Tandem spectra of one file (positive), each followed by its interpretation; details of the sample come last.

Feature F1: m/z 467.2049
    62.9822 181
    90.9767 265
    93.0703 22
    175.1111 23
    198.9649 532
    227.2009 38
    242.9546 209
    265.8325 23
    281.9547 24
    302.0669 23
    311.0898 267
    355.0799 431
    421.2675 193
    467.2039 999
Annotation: No confident match or formula. RT 6.7 min.

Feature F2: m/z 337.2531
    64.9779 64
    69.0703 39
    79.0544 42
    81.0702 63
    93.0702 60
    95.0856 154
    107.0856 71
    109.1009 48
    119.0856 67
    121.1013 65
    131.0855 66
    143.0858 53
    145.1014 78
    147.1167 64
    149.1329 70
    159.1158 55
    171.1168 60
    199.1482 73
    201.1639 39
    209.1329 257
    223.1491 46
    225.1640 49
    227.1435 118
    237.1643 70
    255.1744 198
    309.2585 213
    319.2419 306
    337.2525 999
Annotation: Ion formula C24H33O+; adduct and structure open. Confidence 0.90. RT 6.4 min.

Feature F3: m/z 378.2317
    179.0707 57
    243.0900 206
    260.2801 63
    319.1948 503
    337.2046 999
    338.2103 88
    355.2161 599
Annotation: Not annotated. RT 6.5 min.

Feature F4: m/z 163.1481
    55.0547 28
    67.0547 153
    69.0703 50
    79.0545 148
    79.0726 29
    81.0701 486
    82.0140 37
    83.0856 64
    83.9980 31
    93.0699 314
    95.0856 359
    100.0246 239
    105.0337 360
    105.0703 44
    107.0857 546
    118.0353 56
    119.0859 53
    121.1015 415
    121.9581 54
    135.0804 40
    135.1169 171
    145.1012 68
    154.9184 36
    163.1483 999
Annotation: Main product ions: 107.0857 C8H11+, 81.0701 C6H9+. Ion formula C12H19+; adduct and structure open. Confidence 0.99. RT 6.8 min.

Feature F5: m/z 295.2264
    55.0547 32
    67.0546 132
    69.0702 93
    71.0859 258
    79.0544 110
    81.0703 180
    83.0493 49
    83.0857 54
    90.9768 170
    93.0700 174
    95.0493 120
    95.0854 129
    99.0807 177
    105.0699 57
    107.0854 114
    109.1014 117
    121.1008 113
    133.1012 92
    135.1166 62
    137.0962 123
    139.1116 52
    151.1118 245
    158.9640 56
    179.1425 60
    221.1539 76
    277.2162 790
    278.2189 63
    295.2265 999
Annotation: Ion formula C18H31O3+; adduct and structure open. Confidence 1.00. RT 6.9 min.

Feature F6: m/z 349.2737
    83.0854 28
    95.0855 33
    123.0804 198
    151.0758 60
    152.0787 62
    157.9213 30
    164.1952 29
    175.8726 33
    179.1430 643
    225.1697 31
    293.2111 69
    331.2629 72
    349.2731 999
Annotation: Ion formula C22H37O3+; adduct and structure open. Confidence 0.99. RT 7.0 min.

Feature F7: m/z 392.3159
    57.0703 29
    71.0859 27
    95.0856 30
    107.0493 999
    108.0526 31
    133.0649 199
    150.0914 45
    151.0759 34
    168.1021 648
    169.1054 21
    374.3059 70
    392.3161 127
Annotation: C24H42NO3+; most likely C24H41NO3 as [M+H]+. No structure assigned. Confidence 0.99. RT 7.0 min.
Candidates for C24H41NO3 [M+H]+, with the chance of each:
  CCCCCCCCCCCCCCC(=O)NC(CO)Cc1ccc(O)cc1 (in silico) 0.16
  none of these 0.84

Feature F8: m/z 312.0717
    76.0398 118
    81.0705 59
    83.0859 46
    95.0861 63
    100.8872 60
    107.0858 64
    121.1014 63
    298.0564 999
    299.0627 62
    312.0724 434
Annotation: Formula C13H13NO8 ([M+H]+), rings plus double bonds: 8. No structure assigned. RT 6.5 min.

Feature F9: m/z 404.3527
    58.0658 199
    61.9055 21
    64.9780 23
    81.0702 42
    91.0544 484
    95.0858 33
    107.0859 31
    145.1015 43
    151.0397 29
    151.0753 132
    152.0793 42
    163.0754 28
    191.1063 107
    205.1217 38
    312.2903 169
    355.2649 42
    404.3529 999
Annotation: Peaks explained: 91.0544 C7H7+, 58.0658 C3H8N+. C26H46NO2+; most likely C26H46NO2 as [M]+. No structure assigned. Confidence 0.88. RT 6.3 min.

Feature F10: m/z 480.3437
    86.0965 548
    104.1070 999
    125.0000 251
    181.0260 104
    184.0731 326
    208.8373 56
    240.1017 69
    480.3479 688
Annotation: Peaks explained: 184.0731 C5H15NO4P+, 181.0260 C5H10O5P+, 125.0000 C2H6O4P+, 104.1070 C5H14NO+, 86.0965 C5H12N+. Ion formula C24H51NO6P+; adduct and structure open. Confidence 1.00. RT 6.4 min.

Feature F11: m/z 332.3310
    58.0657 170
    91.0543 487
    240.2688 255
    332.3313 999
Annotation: Ion formula C23H42N+; adduct and structure open. Confidence 1.00. RT 6.9 min.

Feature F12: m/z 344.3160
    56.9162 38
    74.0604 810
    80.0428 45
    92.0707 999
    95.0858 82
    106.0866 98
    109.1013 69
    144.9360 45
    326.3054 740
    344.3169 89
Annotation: C20H42NO3+; most likely C20H41NO3 as [M+H]+. No structure assigned. Confidence 0.98. RT 7.1 min.

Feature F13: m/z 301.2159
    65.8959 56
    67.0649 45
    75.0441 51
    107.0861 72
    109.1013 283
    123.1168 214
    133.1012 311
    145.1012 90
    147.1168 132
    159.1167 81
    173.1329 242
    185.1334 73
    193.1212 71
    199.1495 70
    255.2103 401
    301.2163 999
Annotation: Fragment formulas: 255.2103 C19H27+, 133.1012 C10H13+, 109.1013 C8H13+. Ion formula C20H29O2+; adduct and structure open. Confidence 1.00. RT 6.6 min.

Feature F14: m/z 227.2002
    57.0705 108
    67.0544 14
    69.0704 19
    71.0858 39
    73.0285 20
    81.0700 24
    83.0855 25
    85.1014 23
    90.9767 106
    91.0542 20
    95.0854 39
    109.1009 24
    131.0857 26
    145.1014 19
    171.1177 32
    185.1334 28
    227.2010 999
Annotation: Ion formula C14H27O2+; adduct and structure open. Confidence 1.00. RT 6.7 min.

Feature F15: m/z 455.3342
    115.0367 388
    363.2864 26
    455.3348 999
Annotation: Fragments: 363.2864 C21H40NaO3+, 115.0367 C3H8NaO3+. C24H48NaO6+; most likely C24H48O6 as [M+Na]+. No structure assigned. Confidence 1.00. RT 7.0 min.

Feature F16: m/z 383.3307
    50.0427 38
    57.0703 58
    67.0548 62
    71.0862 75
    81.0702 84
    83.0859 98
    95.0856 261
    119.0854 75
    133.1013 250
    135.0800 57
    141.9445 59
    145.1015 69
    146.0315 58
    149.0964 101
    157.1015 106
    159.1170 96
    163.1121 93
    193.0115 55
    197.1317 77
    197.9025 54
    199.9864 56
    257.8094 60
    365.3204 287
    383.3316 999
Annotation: Fragments: 365.3204 C27H41+, 95.0856 C7H11+. Ion formula C27H43O+; adduct and structure open. Confidence 0.98. RT 6.9 min.

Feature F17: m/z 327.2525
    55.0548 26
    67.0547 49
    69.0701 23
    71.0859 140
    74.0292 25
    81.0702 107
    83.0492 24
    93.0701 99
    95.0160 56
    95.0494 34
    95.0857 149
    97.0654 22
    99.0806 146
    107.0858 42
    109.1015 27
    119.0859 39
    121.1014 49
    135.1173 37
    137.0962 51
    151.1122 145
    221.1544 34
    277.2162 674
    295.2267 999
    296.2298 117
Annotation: C19H35O4+; most likely C19H34O4 as [M+H]+. No structure assigned. Confidence 0.97. RT 6.9 min.

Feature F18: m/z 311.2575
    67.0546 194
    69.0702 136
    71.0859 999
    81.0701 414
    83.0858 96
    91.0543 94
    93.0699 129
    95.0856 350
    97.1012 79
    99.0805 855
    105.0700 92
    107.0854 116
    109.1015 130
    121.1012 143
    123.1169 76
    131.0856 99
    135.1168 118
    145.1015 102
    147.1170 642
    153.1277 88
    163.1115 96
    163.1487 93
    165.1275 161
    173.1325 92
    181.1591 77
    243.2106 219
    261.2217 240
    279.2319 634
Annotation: Ion formula C19H35O3+; adduct and structure open. Confidence 1.00. RT 6.6 min.

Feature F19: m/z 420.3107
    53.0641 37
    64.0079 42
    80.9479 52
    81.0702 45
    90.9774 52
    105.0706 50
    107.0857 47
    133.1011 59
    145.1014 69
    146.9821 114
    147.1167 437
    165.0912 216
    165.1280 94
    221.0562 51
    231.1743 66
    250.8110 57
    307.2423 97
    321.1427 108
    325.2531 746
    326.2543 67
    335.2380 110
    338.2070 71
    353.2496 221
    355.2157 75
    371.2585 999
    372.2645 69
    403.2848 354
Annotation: Peaks explained: 403.2848 C25H39O4+, 371.2585 C24H35O3+, 353.2496 C24H33O2+, 325.2531 C23H33O+, 165.0912 C10H13O2+, 147.1167 C11H15+. Ion formula C25H42NO4+; adduct and structure open. Confidence 1.00. RT 6.5 min.

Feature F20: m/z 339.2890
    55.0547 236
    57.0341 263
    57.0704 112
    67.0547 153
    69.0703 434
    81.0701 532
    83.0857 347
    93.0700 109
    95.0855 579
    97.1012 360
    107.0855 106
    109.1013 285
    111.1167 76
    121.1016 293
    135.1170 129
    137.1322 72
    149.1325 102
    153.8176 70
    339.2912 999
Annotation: Fragment formulas: 97.1012 C7H13+, 95.0855 C7H11+, 81.0701 C6H9+, 69.0703 C5H9+. C21H39O3+; most likely C21H40O4 as [M+H-H2O]+. No structure assigned. Likely class: Glycerolipids. Confidence 0.97. RT 6.6 min.

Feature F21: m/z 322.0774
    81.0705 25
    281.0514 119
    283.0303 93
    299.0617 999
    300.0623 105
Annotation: No annotation. RT 6.8 min.

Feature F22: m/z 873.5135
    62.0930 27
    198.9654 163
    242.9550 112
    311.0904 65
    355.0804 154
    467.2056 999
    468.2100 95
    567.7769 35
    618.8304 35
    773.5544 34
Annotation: Not annotated. RT 6.8 min.

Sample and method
Source: Rattus norvegicus
Instrument: Q Exactive
Preparation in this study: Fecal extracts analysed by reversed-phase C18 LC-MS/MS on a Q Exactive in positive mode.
This injection: treatment: prebiotic diet; setting: chronic disruption of rhythms; material: feces
Dataset: ONR Primary - Rat - fecal
